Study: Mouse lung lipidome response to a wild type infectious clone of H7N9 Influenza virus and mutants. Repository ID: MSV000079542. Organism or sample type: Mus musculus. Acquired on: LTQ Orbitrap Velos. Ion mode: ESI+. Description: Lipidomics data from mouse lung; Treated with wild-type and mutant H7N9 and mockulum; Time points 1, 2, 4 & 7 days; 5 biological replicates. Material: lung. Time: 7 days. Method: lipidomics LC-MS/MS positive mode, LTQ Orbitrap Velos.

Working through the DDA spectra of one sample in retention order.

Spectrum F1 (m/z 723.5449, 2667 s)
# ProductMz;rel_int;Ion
723.5467;39;C39H77N2NaO6P+ (precursor)
664.4675;343;C36H68NNaO6P+ (C3H9N lost)
540.4744;999;C34H63NNaO2+ (C5H14NO4P lost)
146.9818;130;C2H5NaO4P+
ID: [M+Na]+ of SM 34:2;O2, C39H77N2O6P. (p = 0.99)

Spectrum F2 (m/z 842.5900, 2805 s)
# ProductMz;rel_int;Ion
825.7001;36;
824.6002;149;
823.9280;31;
810.5841;45;
797.5728;33;
784.7478;32;
783.4370;113;
782.1750;37;
741.7169;37;
657.5822;999;C43H77O4+ (C3H8NO6P lost)
656.6180;80;C40H82NO5+ (C6H3O5P lost)
655.6365;83;C45H83O2+ (CH2NO8P lost)
625.6097;63;
585.4384;61;
260.0771;31;
259.0486;32;
258.0037;60;
184.0523;36;
ID: Level 3: PS 40:3 | C46H84NO10P | [M+H]+. Sum composition; the individual chains are not resolved.

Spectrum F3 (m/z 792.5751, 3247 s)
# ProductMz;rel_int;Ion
734.5948;342;
733.5402;33;
732.6149;64;
651.5546;516;C40H75O6+ (C2H8NO4P lost)
607.5692;35;
184.0011;999;C3H7NO6P+
ID: C42H83NO10P+; most likely C42H82NO10P as [M+H]+. No structure assigned. Class: Glycerophospholipids. (p = 0.91)

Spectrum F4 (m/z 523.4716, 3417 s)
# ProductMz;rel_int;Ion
523.4718;999;C33H63O4+ (precursor)
267.2108;33;C20H27+
239.2370;147;C16H31O+
221.2262;29;C16H29+
211.2056;203;C14H27O+
193.1949;33;C14H25+
184.0732;17;
151.1481;39;C11H19+
137.1326;119;C10H17+
125.1326;24;C9H17+
123.1169;238;C9H15+
111.1169;117;C8H15+
109.1013;376;C8H13+
97.1013;156;C7H13+
95.0857;524;C7H11+
ID: Composition C33H63O4+; not identified further. Class: Glycerolipids. (p = 0.96)

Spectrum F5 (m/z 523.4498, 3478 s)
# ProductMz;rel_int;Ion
267.2106;999;C20H27+
225.1635;71;C17H21+
211.1478;310;C16H19+
197.1322;243;C15H17+
185.1323;150;C14H17+
183.1167;128;C14H15+
173.1324;64;C13H17+
171.1167;107;C13H15+
169.1010;94;C13H13+
159.1168;64;C12H15+
157.1011;92;C12H13+
145.1013;61;C11H13+
143.0855;42;C11H11+
123.1168;71;C9H15+
119.0855;60;C9H11+
109.1013;55;C8H13+
107.0857;37;
105.0699;37;
ID: Composition C36H59O2+; not identified further. (p = 0.96)

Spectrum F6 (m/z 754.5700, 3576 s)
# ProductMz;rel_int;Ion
571.4703;80;C37H63O4+ (C6H18NO3P lost)
392.2927;297;C20H43NO4P+
391.3208;589;C25H43O3+
365.3047;84;C23H41O3+
364.2614;114;C18H39NO4P+
363.2895;999;C23H39O3+
294.3155;215;C20H40N+
271.2419;92;C20H31+
266.2845;71;C18H36N+
205.1952;92;C15H25+
146.9819;121;
135.1169;84;C10H15+
129.0546;62;C6H9O3+
121.1013;122;C9H13+
109.1013;87;C8H13+
107.0857;95;C8H11+
95.0857;151;C7H11+
93.0700;93;C7H9+
ID: Composition C43H81NO7P+; not identified further. Class: Glycerophospholipids. (p = 1.00)

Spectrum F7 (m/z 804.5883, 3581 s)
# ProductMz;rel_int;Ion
420.3240;156;C22H47NO4P+
385.2739;355;C25H37O3+
322.3472;413;C22H44N+
184.0733;999;C5H15NO4P+
164.0083;75;
147.1167;55;C11H15+
145.1013;96;C11H13+
133.1012;119;C10H13+
131.0856;137;C10H11+
121.1013;88;C9H13+
120.9663;160;
119.0856;155;C9H11+
117.0700;99;C9H9+
107.0857;114;C8H11+
105.0701;147;C8H9+
95.0857;140;C7H11+
93.0700;194;C7H9+
91.0544;208;C7H7+
ID: Composition C47H83NO7P+; not identified further. Class: Glycerophospholipids. (p = 1.00)

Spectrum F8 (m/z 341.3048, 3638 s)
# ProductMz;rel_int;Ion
341.3052;999;C21H41O3+ (precursor)
324.9869;74;
285.2789;88;C18H37O2+ (C3H4O lost)
267.2684;21;C18H35O+ (C3H6O2 lost)
249.2575;7;C18H33+ (C3H8O3 lost)
215.1997;5;C13H27O2+ (C8H14O lost)
151.1478;6;C11H19+ (C10H22O3 lost)
137.1325;18;C10H17+
135.1168;8;C10H15+
125.1326;6;C9H17+
123.1169;43;C9H15+
121.1012;7;C9H13+
111.1169;28;C8H15+
109.1014;69;C8H13+
103.0755;11;C5H11O2+
97.1014;58;C7H13+
95.0857;101;C7H11+
ID: Composition C21H41O3+; not identified further. Class: Glycerolipids. (p = 1.00)
